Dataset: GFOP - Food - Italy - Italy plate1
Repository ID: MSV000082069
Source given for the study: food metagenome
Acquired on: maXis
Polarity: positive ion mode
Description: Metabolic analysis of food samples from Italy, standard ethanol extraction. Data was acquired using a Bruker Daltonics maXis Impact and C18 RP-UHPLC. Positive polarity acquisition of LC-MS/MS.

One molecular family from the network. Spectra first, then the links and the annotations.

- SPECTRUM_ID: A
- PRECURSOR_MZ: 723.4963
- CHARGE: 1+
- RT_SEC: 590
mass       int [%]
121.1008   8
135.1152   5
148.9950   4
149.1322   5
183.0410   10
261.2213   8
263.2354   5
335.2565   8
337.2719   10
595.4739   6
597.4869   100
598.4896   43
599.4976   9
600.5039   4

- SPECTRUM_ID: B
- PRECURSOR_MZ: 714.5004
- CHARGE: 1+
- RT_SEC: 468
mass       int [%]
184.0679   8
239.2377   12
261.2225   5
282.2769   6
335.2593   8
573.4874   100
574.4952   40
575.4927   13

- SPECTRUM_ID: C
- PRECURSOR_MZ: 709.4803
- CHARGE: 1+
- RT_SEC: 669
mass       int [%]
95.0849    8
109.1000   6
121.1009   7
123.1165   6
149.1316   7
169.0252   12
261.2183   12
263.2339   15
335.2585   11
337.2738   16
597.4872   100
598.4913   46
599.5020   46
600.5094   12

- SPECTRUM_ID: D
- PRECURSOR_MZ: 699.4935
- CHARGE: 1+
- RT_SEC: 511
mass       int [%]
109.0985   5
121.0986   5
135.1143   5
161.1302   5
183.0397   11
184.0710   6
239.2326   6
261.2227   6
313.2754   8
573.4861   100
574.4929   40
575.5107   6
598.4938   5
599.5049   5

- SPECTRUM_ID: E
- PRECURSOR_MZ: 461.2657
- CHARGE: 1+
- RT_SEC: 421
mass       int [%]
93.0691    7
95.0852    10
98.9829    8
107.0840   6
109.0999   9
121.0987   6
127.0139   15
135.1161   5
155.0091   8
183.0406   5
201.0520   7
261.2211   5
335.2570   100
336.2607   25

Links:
D to A: +24.0029, +C2
D to B: +15.0070, +HN
C to A: +14.0161, +CH2
E to A: +262.2306, +C18H30O

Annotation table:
D: [M+H]+ of C39H71O8P: CCC=CCC=CCC=CCCCCCCCC(=O)OC(COC(=O)CCCCCCCCCCCCCCC)COP(=O)(O)OCC, or an isomer much like it. (p = 0.96)
A: C41H72O8P+; most likely C41H71O8P as [M+H]+. No structure assigned. (p = 0.99)
B: Ion formula C39H73NO8P+; adduct and structure open. (p = 1.00)
C: C40H70O8P+; most likely C40H69O8P as [M+H]+. No structure assigned. (p = 0.91)
E: C23H42O7P+; most likely C23H41O7P as [M+H]+. No structure assigned. (p = 1.00)
